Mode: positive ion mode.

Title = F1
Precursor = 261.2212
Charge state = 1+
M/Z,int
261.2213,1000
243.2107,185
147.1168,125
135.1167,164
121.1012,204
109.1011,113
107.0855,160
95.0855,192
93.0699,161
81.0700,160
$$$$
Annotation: Composition C18H29O+; not identified further. Estimated probability 1.00. Eluted at 6.7 min.
Annotated peaks: 81.0700 C6H9+; 93.0699 C7H9+; 95.0855 C7H11+; 107.0855 C8H11+; 109.1011 C8H13+; 135.1167 C10H15+; 243.2107 C18H27+ (H2O lost); 261.2213 C18H29O+ precursor

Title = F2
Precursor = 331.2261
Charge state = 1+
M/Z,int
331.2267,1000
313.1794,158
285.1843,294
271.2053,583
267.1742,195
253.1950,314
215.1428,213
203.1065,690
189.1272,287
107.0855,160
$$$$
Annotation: Composition C21H31O3+; not identified further. Another ion of the same compound would help confirm this. Estimated probability 0.95. Eluted at 6.8 min.
Annotated peaks: 107.0855 C8H11+; 189.1272 C13H17O+; 203.1065 C13H15O2+; 215.1428 C15H19O+; 253.1950 C19H25+ (C2H6O3 lost); 267.1742 C19H23O+ (C2H8O2 lost); 271.2053 C19H27O+ (C2H4O2 lost); 285.1843 C19H25O2+ (C2H6O lost); 331.2267 C21H31O3+ precursor

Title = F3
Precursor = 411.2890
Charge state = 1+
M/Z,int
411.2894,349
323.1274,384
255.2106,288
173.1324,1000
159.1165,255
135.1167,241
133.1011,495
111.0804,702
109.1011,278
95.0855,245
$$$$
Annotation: Composition C27H39O3+; not identified further. Estimated probability 1.00. Eluted at 6.8 min.
Annotated peaks: 95.0855 C7H11+; 109.1011 C8H13+; 111.0804 C7H11O+; 135.1167 C10H15+; 173.1324 C13H17+; 255.2106 C19H27+; 411.2894 C27H39O3+ precursor

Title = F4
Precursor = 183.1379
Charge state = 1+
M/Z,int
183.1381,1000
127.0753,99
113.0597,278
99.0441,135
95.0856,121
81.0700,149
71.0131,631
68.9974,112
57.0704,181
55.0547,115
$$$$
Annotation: Likely formula C11H18O2 ([M+H]+, ion C11H19O2+). Estimated probability 0.96. Eluted at 6.9 min.
Possible structures for C11H18O2 [M+H]+ (probability): 2-hexyl-2,3-dihydropyran-4-one, CCCCCCC1CC(=O)C=CO1: 0.18; 4-hexyl-3-hydroxycyclopent-2-en-1-one, CCCCCCC1CC(=O)C=C1O: 0.04; 3-methyl-2-pentyl-2,3-dihydropyran-4-one, CCCCCC1OC=CC(=O)C1C: 0.04; 2-methyl-2-pentyl-3H-pyran-4-one, CCCCCC1(C)CC(=O)C=CO1: 0.04; not listed: 0.70
Annotated peaks: 55.0547 C4H7+; 57.0704 C4H9+; 68.9974 C3HO2+; 71.0131 C3H3O2+; 81.0700 C6H9+; 95.0856 C7H11+ (C4H8O2 lost); 99.0441 C5H7O2+ (C6H12 lost); 113.0597 C6H9O2+ (C5H10 lost); 127.0753 C7H11O2+ (C4H8 lost); 183.1381 C11H19O2+ precursor

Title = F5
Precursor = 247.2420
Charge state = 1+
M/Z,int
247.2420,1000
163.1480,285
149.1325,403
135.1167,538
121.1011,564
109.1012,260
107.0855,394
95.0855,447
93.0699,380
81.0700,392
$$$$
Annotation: Composition C18H31+; not identified further. Estimated probability 1.00. Eluted at 7.0 min.
Annotated peaks: 81.0700 C6H9+; 93.0699 C7H9+; 95.0855 C7H11+; 107.0855 C8H11+; 109.1012 C8H13+; 135.1167 C10H15+; 149.1325 C11H17+ (C7H14 lost); 163.1480 C12H19+ (C6H12 lost); 247.2420 C18H31+ precursor

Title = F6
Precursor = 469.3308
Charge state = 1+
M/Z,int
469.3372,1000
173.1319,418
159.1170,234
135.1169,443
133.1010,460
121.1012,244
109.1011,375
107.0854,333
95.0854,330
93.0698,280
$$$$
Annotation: C30H44O4, [M+H]+: CC1(C(=O)O)CCC2(C)CCC3(C)C(=C2C1)CC(=O)C1C2(C)CCC(=O)C(C)(C)C2CCC13C or an isomer (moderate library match). Eluted at 7.0 min.
Annotated peaks: 93.0698 C7H9+; 95.0854 C7H11+; 107.0854 C8H11+; 109.1011 C8H13+; 135.1169 C10H15+; 173.1319 C13H17+

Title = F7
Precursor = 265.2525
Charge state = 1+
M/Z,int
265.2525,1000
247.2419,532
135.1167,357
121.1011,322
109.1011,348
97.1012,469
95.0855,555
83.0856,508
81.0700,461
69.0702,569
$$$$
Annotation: Composition C18H33O+; not identified further. Estimated probability 1.00. Eluted at 7.0 min.
Annotated peaks: 69.0702 C5H9+; 81.0700 C6H9+; 83.0856 C6H11+; 95.0855 C7H11+; 97.1012 C7H13+; 109.1011 C8H13+; 135.1167 C10H15+; 247.2419 C18H31+ (H2O lost); 265.2525 C18H33O+ precursor

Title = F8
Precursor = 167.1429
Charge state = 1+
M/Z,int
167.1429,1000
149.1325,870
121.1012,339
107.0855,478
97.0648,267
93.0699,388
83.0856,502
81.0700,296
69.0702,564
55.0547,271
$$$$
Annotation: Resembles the [M+H-2H2O]+ spectrum of 12-Hydroxy lauric acid (O=C(O)CCCCCCCCCCCO, m/z 181.1587); the precursor differs by -CH2. Ion formula C11H19O+. Eluted at 7.0 min.
Annotated peaks: 55.0547 C4H7+; 69.0702 C5H9+ (C6H10O lost); 81.0700 C6H9+ (C5H10O lost); 83.0856 C6H11+ (C5H8O lost); 93.0699 C7H9+ (C4H10O lost); 97.0648 C6H9O+ (C5H10 lost); 107.0855 C8H11+ (C3H8O lost); 149.1325 C11H17+ (H2O lost); 167.1429 C11H19O+ precursor

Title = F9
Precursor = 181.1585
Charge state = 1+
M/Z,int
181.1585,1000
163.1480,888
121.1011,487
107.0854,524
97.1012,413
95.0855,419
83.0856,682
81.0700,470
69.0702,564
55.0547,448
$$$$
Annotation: Composition C12H21O+; not identified further. Estimated probability 1.00. Eluted at 7.0 min.
Annotated peaks: 55.0547 C4H7+; 69.0702 C5H9+; 81.0700 C6H9+; 83.0856 C6H11+ (C6H10O lost); 95.0855 C7H11+ (C5H10O lost); 97.1012 C7H13+ (C5H8O lost); 107.0854 C8H11+ (C4H10O lost); 163.1480 C12H19+ (H2O lost); 181.1585 C12H21O+ precursor

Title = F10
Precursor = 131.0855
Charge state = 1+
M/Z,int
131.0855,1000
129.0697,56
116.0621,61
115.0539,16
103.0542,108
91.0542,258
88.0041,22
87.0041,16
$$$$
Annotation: Composition C10H11+; not identified further. Likely class: Benzene and substituted derivatives. Estimated probability 1.00. Eluted at 7.0 min.
Annotated peaks: 91.0542 C7H7+ (C3H4 lost); 103.0542 C8H7+ (C2H4 lost); 115.0539 C9H7+ (CH4 lost); 116.0621 C9H8+•

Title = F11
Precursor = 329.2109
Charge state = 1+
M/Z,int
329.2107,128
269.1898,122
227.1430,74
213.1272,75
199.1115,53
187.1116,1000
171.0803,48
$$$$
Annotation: Composition C21H29O3+; not identified further. Likely class: Prenol lipids. Estimated probability 1.00. Eluted at 7.1 min.
Annotated peaks: 171.0803 C12H11O+; 187.1116 C13H15O+; 199.1115 C14H15O+; 213.1272 C15H17O+; 227.1430 C16H19O+; 269.1898 C19H25O+ (C2H4O2 lost); 329.2107 C21H29O3+ precursor

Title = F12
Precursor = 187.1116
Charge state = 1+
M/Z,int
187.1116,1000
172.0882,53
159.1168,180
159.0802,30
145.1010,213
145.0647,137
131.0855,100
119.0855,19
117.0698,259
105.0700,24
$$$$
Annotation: Composition C13H15O+; not identified further. Estimated probability 0.99. Eluted at 7.1 min.
Annotated peaks: 105.0700 C8H9+ (C5H6O lost); 117.0698 C9H9+ (C4H6O lost); 119.0855 C9H11+ (C4H4O lost); 145.0647 C10H9O+ (C3H6 lost); 159.0802 C11H11O+ (C2H4 lost); 172.0882 C12H12O+•; 187.1116 C13H15O+ precursor

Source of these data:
Source given for the study: environmental samples
Mass spectrometer: Q Exactive
Study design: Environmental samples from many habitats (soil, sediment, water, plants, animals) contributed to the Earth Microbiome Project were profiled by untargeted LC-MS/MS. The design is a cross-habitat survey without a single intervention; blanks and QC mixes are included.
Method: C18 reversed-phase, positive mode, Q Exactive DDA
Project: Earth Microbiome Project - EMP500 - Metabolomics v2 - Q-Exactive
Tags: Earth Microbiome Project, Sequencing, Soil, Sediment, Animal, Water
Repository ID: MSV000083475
